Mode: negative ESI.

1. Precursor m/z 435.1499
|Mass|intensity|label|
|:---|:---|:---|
|59.0138|174|C2H3O2-|
|61.9883|48||
|71.0137|62|C3H3O2-|
|80.9167|120||
|85.0295|50|C4H5O2-|
|87.0088|56|C3H3O3-|
|93.0345|76|C6H5O-|
|96.9600|144||
|99.9258|147||
|101.0241|42|C4H5O3-|
|115.9206|101||
|116.9287|36||
|137.0243|36||
|149.0242|300|C8H5O3-|
|150.0322|490|C8H6O3-•|
|161.0244|39||
|161.0453|38||
|163.0397|94|C9H7O3-|
|164.0479|156|C9H8O3-•|
|165.0556|1000|C9H9O3-|
|166.0590|69||
|173.0456|54|C7H9O5-|
|191.0560|643|C7H11O6-|
|195.0667|158|C10H11O4-|
|256.9755|38||
|262.9648|39||
|327.1093|242|C15H19O8-|
|373.0004|70||
Call: Composition C18H27O12-; not identified further. CE 27.5.
Chance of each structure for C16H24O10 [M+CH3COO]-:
  COc1cc(C(O)C(O)CO)ccc1OC1OC(CO)C(O)C(O)C1O (0.18)
  Guaiacylglycerol 2-glucoside, COc1cc(C(O)C(CO)OC2OC(CO)C(O)C(O)C2O)ccc1O (0.08)
  none of these (0.74)

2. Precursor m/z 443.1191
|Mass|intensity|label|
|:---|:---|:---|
|59.0138|693|C2H3O2-|
|69.0346|591|C4H5O-|
|71.0139|351|C3H3O2-|
|72.9930|34|C2HO3-|
|85.0295|124|C4H5O2-|
|87.0087|109|C3H3O3-|
|88.9880|46|C2HO4-|
|89.0244|330|C3H5O3-|
|93.0343|55|C6H5O-|
|95.0503|413|C6H7O-|
|101.0244|155|C4H5O3-|
|113.0247|166|C5H5O3-|
|119.0351|129|C4H7O4-|
|121.0295|117|C7H5O2-|
|121.0658|86|C8H9O-|
|139.0401|325|C7H7O3-|
|145.0659|35|C10H9O-|
|147.0817|127|C10H11O-|
|167.0356|54|C8H7O4-|
|175.0763|44|C11H11O2-|
|179.0554|48||
|191.0570|60|C7H11O6-|
|191.0717|99|C11H11O3-|
|193.0146|82|C9H5O5-|
|211.0244|62|C9H7O6-|
|219.0663|64|C12H11O4-|
|263.0554|50||
|443.1194|1000|C19H23O12- (precursor)|
Call: Likely formula C19H24O12 ([M-H]-, ion C19H23O12-). CE 27.5.

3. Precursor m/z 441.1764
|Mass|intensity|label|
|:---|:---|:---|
|58.0058|29||
|59.0138|1000|C2H3O2-|
|71.0138|577|C3H3O2-|
|73.0294|47|C3H5O2-|
|83.0136|41|C4H3O2-|
|85.0295|110|C4H5O2-|
|89.0244|608|C3H5O3-|
|95.0139|39||
|101.0244|402|C4H5O3-|
|109.0296|98|C6H5O2-|
|113.0245|239|C5H5O3-|
|119.0350|249|C4H7O4-|
|131.0352|26||
|133.0661|134|C9H9O-|
|139.0765|164|C8H11O2-|
|143.0352|30||
|149.0607|37||
|161.0244|87|C9H5O3-|
|161.0453|97|C6H9O5-|
|179.0560|35||
|205.1245|41|C13H17O2-|
|217.1236|51|C14H17O2-|
|235.1344|29||
|261.0771|27||
|330.1320|242|C15H22O8-•|
|331.1387|125||
|397.1869|52|C20H29O8- (loss of CO2)|
|441.1769|716|C21H29O10- (precursor)|
Call: Likely formula C21H30O10 ([M-H]-, ion C21H29O10-). CE 27.5.
Chance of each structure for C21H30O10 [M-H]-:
  CC(C=CC1(O)C(C)=CC(=O)CC1(C)COC1OC(CO)C(O)C(O)C1O)=CC(=O)O (0.47)
  CC(C=CC1(O)C(COC2OC(CO)C(O)C(O)C2O)=CC(=O)CC1(C)C)=CC(=O)O (0.11)
  none of these (0.42)

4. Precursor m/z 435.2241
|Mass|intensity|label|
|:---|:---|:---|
|59.0138|766|C2H3O2-|
|61.9882|73||
|71.0138|68|C3H3O2-|
|73.0296|16||
|75.0086|12||
|85.0295|39||
|87.0088|16||
|89.0243|27||
|93.0346|41|C6H5O-|
|96.9597|15||
|101.0245|46|C4H5O3-|
|109.0296|17||
|113.0248|51|C5H5O3-|
|119.0352|11||
|135.0452|41|C8H7O2-|
|161.0459|22||
|163.0414|15||
|169.0770|38||
|173.0449|23||
|183.1393|94|C11H19O2-|
|191.0560|121|C7H11O6-|
|195.1390|74|C12H19O2-|
|213.1495|1000|C12H21O3-|
|214.1535|68||
|255.1597|19||
|303.1821|20||
|320.2170|12||
|363.1694|14||
Call: Composition C20H35O10-; not identified further. CE 27.5.

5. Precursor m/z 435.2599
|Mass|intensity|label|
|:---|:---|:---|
|59.0138|1000|C2H3O2-|
|61.9883|42||
|71.0138|56|C3H3O2-|
|81.0345|34||
|85.0294|51|C4H5O2-|
|93.0346|158|C6H5O-|
|101.0245|56|C4H5O3-|
|108.0217|107|C6H4O2-•|
|109.0297|48|C6H5O2-|
|113.0242|28||
|119.0503|37||
|123.0454|51|C7H7O2-|
|125.0246|48|C6H5O3-|
|135.0450|24||
|137.0243|176|C7H5O3-|
|152.0114|142|C7H4O4-•|
|153.0194|72|C7H5O4-|
|161.0241|47|C9H5O3-|
|161.0449|30||
|167.0349|135|C8H7O4-|
|168.0065|23||
|179.0343|28||
|191.0559|263|C7H11O6-|
|192.0601|26||
|273.0766|160||
|297.0623|27||
|315.0713|33||
|375.2416|54||
Call: Precursor ion composition C21H39O9-; no structure assigned. CE 27.5.

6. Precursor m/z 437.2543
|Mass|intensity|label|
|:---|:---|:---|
|57.0345|15||
|59.0137|20||
|69.0344|39||
|71.0138|12||
|71.0500|36||
|81.0556|11||
|102.8852|10||
|125.0972|31||
|140.8786|10||
|151.1137|14||
|153.1283|22||
|161.0972|21||
|179.1077|44|C11H15O2-|
|180.1121|13||
|183.1386|44|C11H19O2-|
|191.0564|11||
|195.1391|124|C12H19O2-|
|197.1182|1000|C11H17O3-|
|198.1221|53||
|213.1496|177|C12H21O3-|
|241.1082|73|C12H17O5-|
|333.0413|13||
|437.2540|870|C24H37O7- (precursor)|
Call: Likely formula C24H38O7 ([M-H]-, ion C24H37O7-). CE 27.5.

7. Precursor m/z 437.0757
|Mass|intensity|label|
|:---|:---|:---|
|81.0345|58|C5H5O-|
|95.0502|90|C6H7O-|
|96.9601|143|HO4S-|
|97.0294|25||
|99.0453|25||
|99.9257|41||
|111.0452|50|C6H7O2-|
|115.9208|112||
|116.9285|52||
|119.0504|53|C8H7O-|
|123.0454|61|C7H7O2-|
|125.0244|111|C6H5O3-|
|151.0764|58|C9H11O2-|
|163.0396|28||
|165.0919|80|C10H13O2-|
|167.0348|311|C8H7O4-|
|191.0562|73|C7H11O6-|
|193.0873|26||
|195.0662|98|C10H11O4-|
|210.9700|32||
|237.0766|1000|C12H13O5-|
|238.0804|74||
|241.0017|34||
|267.0871|94|C13H15O6-|
|311.0437|47|C10H15O9S-|
|357.0071|105||
|357.1186|165|C16H21O9- (loss of SO3)|
|437.0720|129|C16H21O12S- (precursor)|
Call: Likely formula C16H22O12S ([M-H]-, ion C16H21O12S-). CE 27.5.

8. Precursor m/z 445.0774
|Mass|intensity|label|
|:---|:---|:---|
|59.0137|26|C2H3O2-|
|120.9965|110||
|196.0522|14||
|209.1178|49||
|225.0911|22||
|240.0426|197|C14H8O4-•|
|241.0146|22||
|241.0462|20||
|242.0216|15||
|245.0087|17||
|253.0884|18|C16H13O3-|
|259.9957|31||
|269.0089|83||
|269.0817|438|C16H13O4-|
|270.0162|39||
|270.0851|42||
|271.0236|18||
|272.0323|15||
|283.9959|16||
|297.0044|16||
|297.0765|105|C17H13O5-|
|298.0120|58||
|299.0190|32||
|305.1758|28||
|311.0550|30||
|313.0713|50|C17H13O6-|
|341.0663|65|C18H13O7-|
|445.0773|1000|C21H17O11- (precursor)|
Call: Likely formula C21H18O11 ([M-H]-, ion C21H17O11-). CE 27.5.

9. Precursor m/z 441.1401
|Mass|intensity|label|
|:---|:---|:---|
|59.0138|131|C2H3O2-|
|71.0137|83|C3H3O2-|
|85.0295|22||
|89.0244|73|C3H5O3-|
|101.0243|49|C4H5O3-|
|113.0244|32||
|117.0560|12||
|119.0349|28||
|132.0218|14||
|133.0295|252|C8H5O2-|
|135.0451|116|C8H7O2-|
|147.0452|68|C9H7O2-|
|149.0609|15||
|161.0243|1000|C9H5O3-|
|162.0278|53||
|177.0554|28||
|179.0349|95|C9H7O4-|
|191.0562|10||
|221.0454|52|C11H9O5-|
|251.0561|47|C12H11O6-|
|279.1081|47|C11H19O8-|
|281.0665|91|C13H13O7-|
|341.0882|33||
|441.1374|291|C20H25O11- (precursor)|
Call: Likely formula C20H26O11 ([M-H]-, ion C20H25O11-). CE 27.5.

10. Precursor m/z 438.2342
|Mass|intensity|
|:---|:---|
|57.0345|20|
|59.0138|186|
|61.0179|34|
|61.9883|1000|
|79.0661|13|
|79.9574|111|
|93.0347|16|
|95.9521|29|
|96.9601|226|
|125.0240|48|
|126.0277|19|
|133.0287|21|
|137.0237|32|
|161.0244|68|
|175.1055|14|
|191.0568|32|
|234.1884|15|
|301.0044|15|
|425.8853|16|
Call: Unknown. CE 27.5.

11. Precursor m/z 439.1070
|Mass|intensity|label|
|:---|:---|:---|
|59.0138|21||
|71.0135|17||
|79.9573|274||
|85.0295|12||
|89.0244|17||
|96.9601|1000|HO4S-|
|108.0219|11||
|109.0296|22||
|110.9756|18||
|120.9962|16||
|133.0296|11||
|135.0454|12||
|141.9575|19||
|145.0870|22||
|152.0117|10||
|153.0189|12||
|161.0247|32||
|179.0347|10||
|191.0559|30||
|313.1071|10||
|439.1065|644|C20H23O9S- (precursor)|
Call: Likely formula C20H24O9S ([M-H]-, ion C20H23O9S-). CE 27.5.
Chance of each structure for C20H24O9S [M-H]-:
  COc1cc(CC2COC(c3ccc(O)c(OC)c3)C2COS(=O)(=O)O)ccc1O (in silico) (0.13)
  COc1cc(C2c3cc(O)c(OC)cc3CC(CO)C2COS(=O)(=O)O)ccc1O (0.05)
  none of these (0.82)

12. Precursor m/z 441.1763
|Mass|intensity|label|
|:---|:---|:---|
|59.0138|32||
|71.0137|25||
|73.0295|15||
|85.0296|20||
|93.0345|10||
|101.0244|22||
|132.0218|13||
|133.0295|335|C8H5O2-|
|134.0333|12||
|135.0452|67|C8H7O2-|
|137.0244|11||
|161.0244|1000|C9H5O3-|
|162.0277|43||
|179.0351|29||
|191.0560|23||
|441.1761|628|C21H29O10- (precursor)|
Call: Likely formula C21H30O10 ([M-H]-, ion C21H29O10-). CE 27.5.

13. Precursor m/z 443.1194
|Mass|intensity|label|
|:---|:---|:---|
|58.0059|28||
|59.0137|491|C2H3O2-|
|61.9882|50||
|69.0346|407|C4H5O-|
|71.0138|271|C3H3O2-|
|85.0294|74|C4H5O2-|
|87.0087|89|C3H3O3-|
|88.9881|34|C2HO4-|
|89.0244|218|C3H5O3-|
|93.0344|64|C6H5O-|
|95.0502|303|C6H7O-|
|101.0244|125|C4H5O3-|
|113.0244|119|C5H5O3-|
|119.0350|76|C4H7O4-|
|121.0293|78|C7H5O2-|
|121.0658|88|C8H9O-|
|123.0453|42|C7H7O2-|
|135.0454|62|C8H7O2-|
|139.0402|232|C7H7O3-|
|147.0816|88|C10H11O-|
|161.0239|35|C9H5O3-|
|165.0919|34|C10H13O2-|
|191.0558|116|C7H11O6-|
|191.0716|41|C11H11O3-|
|193.0138|42|C9H5O5-|
|219.0656|57||
|399.1291|39|C18H23O10- (loss of CO2)|
|443.1190|1000|C19H23O12- (precursor)|
Call: Composition C19H23O12-; not identified further. CE 27.5.

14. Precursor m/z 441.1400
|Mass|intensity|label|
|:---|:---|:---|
|59.0138|88|C2H3O2-|
|71.0137|68|C3H3O2-|
|85.0296|22||
|89.0243|41|C3H5O3-|
|93.0344|20||
|101.0247|29||
|108.0217|35||
|109.0295|41|C6H5O2-|
|113.0245|18||
|119.0502|19||
|132.0217|16||
|133.0296|325|C8H5O2-|
|135.0452|170|C8H7O2-|
|137.0243|19||
|149.0607|24||
|152.0113|32||
|161.0244|1000|C9H5O3-|
|162.0281|44||
|163.0405|17||
|177.0557|48|C10H9O3-|
|179.0349|210|C9H7O4-|
|191.0562|77|C7H11O6-|
|221.0453|89|C11H9O5-|
|251.0560|114|C12H11O6-|
|281.0667|216|C13H13O7-|
|341.0875|74|C15H17O9-|
|397.1130|34||
|441.1404|370|C20H25O11- (precursor)|
Call: Likely formula C20H26O11 ([M-H]-, ion C20H25O11-). Likely class: Fatty Acyls. CE 27.5.

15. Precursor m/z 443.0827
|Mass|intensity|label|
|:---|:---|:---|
|59.0137|44|C2H3O2-|
|60.9930|147|CHO3-|
|69.0345|41|C4H5O-|
|71.0137|51|C3H3O2-|
|78.9590|55||
|85.0294|46|C4H5O2-|
|87.0087|31||
|88.9880|1000|C2HO4-|
|89.0244|32||
|93.0345|44|C6H5O-|
|95.0503|25||
|96.9602|35||
|96.9697|59||
|98.9557|18||
|98.9737|13||
|101.0244|24||
|109.0294|15||
|111.0452|14||
|113.0241|11||
|119.0349|11||
|135.0452|58|C8H7O2-|
|139.0401|26||
|161.0243|17||
|173.0454|22||
|179.0349|19||
|191.0561|821|C7H11O6-|
|192.0591|33||
|353.0881|61|C16H17O9- (loss of C2H2O4)|
Call: Best ion formula, uncertain: C18H19O13-. CE 27.5.

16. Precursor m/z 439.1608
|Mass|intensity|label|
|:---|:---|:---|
|59.0138|102|C2H3O2-|
|61.9882|24||
|71.0138|99|C3H3O2-|
|71.0501|16||
|73.0294|24||
|79.9574|16||
|83.0503|49|C5H7O-|
|85.0294|21||
|87.0088|33||
|89.0247|14||
|96.9600|21||
|101.0243|44|C4H5O3-|
|101.0608|45|C5H9O2-|
|103.0553|33||
|111.0450|18||
|113.0244|22||
|119.0501|21||
|129.0558|144|C6H9O3-|
|131.0501|20||
|147.0452|848|C9H7O2-|
|148.0486|43||
|161.0244|23||
|161.0607|224|C10H9O2-|
|189.0553|38|C11H9O3-|
|191.0558|20||
|291.1084|122|C12H19O8-|
|293.1248|14||
|439.1606|1000|C21H27O10- (precursor)|
Call: Likely formula C21H28O10 ([M-H]-, ion C21H27O10-). CE 27.5.

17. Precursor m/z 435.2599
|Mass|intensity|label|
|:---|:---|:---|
|59.0138|1000|C2H3O2-|
|61.9883|42||
|71.0138|56|C3H3O2-|
|81.0345|34||
|85.0294|51|C4H5O2-|
|93.0346|158|C6H5O-|
|101.0245|56|C4H5O3-|
|108.0217|107|C6H4O2-•|
|109.0297|48|C6H5O2-|
|113.0242|28||
|119.0503|37||
|123.0454|51|C7H7O2-|
|125.0246|48|C6H5O3-|
|135.0450|24||
|137.0243|176|C7H5O3-|
|152.0114|142|C7H4O4-•|
|153.0194|72|C7H5O4-|
|161.0241|47|C9H5O3-|
|161.0449|30||
|167.0349|135|C8H7O4-|
|168.0065|23||
|179.0343|28||
|191.0559|263|C7H11O6-|
|192.0601|26||
|273.0766|160||
|297.0623|27||
|315.0713|33||
|375.2416|54||
Call: Level 4: C21H39O9-. CE 27.5.

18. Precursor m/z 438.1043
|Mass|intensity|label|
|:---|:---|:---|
|59.0137|71|C2H3O2-|
|61.9883|1000||
|69.0346|195|C4H5O-|
|71.0138|40|C3H3O2-|
|78.9592|25||
|79.9572|43||
|96.9600|63||
|101.0246|25||
|125.0244|24||
|133.0294|87|C8H5O2-|
|134.0371|64||
|135.0452|877|C8H7O2-|
|136.0486|23||
|147.0449|103|C9H7O2-|
|148.0982|23||
|151.0765|26||
|161.0242|299|C9H5O3-|
|161.0607|62|C10H9O2-|
|179.0349|733|C9H7O4-|
|180.0382|42||
|191.0561|62|C7H11O6-|
|261.0768|162|C14H13O5-|
|279.0527|30||
|313.1092|24||
|327.9808|39||
|331.1185|658|C18H19O6-|
|332.1208|74||
|358.0273|35||
Call: Best ion formula, uncertain: C19H20NO11-. CE 27.5.

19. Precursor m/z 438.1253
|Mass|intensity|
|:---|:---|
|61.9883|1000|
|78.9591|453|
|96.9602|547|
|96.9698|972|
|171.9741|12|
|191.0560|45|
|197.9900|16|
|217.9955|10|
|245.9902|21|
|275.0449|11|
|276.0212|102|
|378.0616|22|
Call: Unassigned. CE 27.5.

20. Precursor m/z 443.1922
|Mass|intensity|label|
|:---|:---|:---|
|58.0059|54||
|59.0138|1000|C2H3O2-|
|61.9881|65||
|71.0138|634|C3H3O2-|
|72.9929|49||
|73.0293|58|C3H5O2-|
|85.0294|118|C4H5O2-|
|88.9882|50||
|89.0244|732|C3H5O3-|
|95.0503|44||
|99.0450|125||
|101.0243|370|C4H5O3-|
|107.0503|112||
|113.0245|301|C5H5O3-|
|119.0349|321|C4H7O4-|
|139.0765|43||
|151.0400|136||
|179.0563|78|C6H11O6-|
|187.1127|436||
|188.1161|45||
|191.0557|93||
|208.0891|122||
|209.0968|145||
|219.1391|133||
|237.0919|489|C16H13O2-|
|238.0956|48||
|255.1024|102||
|263.1284|495|C15H19O4-|
Call: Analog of Benzenepentanoic acid, beta-(hexopyranosyloxy)- (O=C(O)CC(CCc1ccccc1)OC1OC(CO)C(O)C(O)C1O); mass difference +88.0524, +C4H8O2. That gives C21H32O10 ([M-H]-). Treat the relationship as a lead only. CE 27.5.

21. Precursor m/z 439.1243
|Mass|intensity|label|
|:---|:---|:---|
|59.0137|18|C2H3O2-|
|71.0138|20|C3H3O2-|
|79.9573|13||
|85.0294|18|C4H5O2-|
|93.0346|15||
|96.9600|27||
|101.0244|12|C4H5O3-|
|113.0247|26|C5H5O3-|
|115.0764|15||
|117.0346|15|C8H5O-|
|119.0502|932|C8H7O-|
|120.0533|37||
|125.0244|10||
|132.0217|10||
|133.0295|205|C8H5O2-|
|135.0450|55|C8H7O2-|
|137.0239|33||
|161.0243|613|C9H5O3-|
|162.0274|39||
|163.0400|1000|C9H7O3-|
|164.0432|54||
|179.0349|35|C9H7O4-|
|191.0561|75||
|281.0667|10|C13H13O7-|
|325.0930|62||
Call: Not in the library, but it fragments like a known compound (C=C(C(=O)OCC1OC(OC(=O)C=Cc2ccccc2)C(O)C(O)C1O)C(O)CO) offset by +15.9949 = +O. So [M-H]- of C20H24O11. Treat the relationship as a lead only. CE 27.5.

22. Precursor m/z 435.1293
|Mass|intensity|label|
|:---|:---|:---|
|57.0345|21||
|59.0138|114||
|60.0173|11||
|61.9883|194||
|71.0138|13||
|81.0346|117|C5H5O-|
|83.0137|42|C4H3O2-|
|93.0346|70|C6H5O-|
|107.0139|13||
|119.0503|96|C8H7O-|
|123.0452|313|C7H7O2-|
|125.0245|147|C6H5O3-|
|135.0453|18|C8H7O2-|
|149.0246|25|C8H5O3-|
|151.0037|31||
|167.0349|801|C8H7O4-|
|168.0384|44||
|179.0350|80|C9H7O4-|
|189.0560|21|C11H9O3-|
|191.0351|11|C10H7O4-|
|191.0558|10||
|229.0869|10|C14H13O3-|
|273.0768|1000|C15H13O5-|
|274.0799|79||
|435.1229|11||
Call: [M-H]- of Phloridzin (C21H24O10); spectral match. OCC1OC(Oc2cc(O)cc(O)c2C(=O)CCc2ccc(O)cc2)C(O)C(O)C1O No standard was run, so an isomer is possible. CE 27.5.

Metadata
Species named by the depositors: Nyssa sinensis
Acquired on: Q Exactive
Project: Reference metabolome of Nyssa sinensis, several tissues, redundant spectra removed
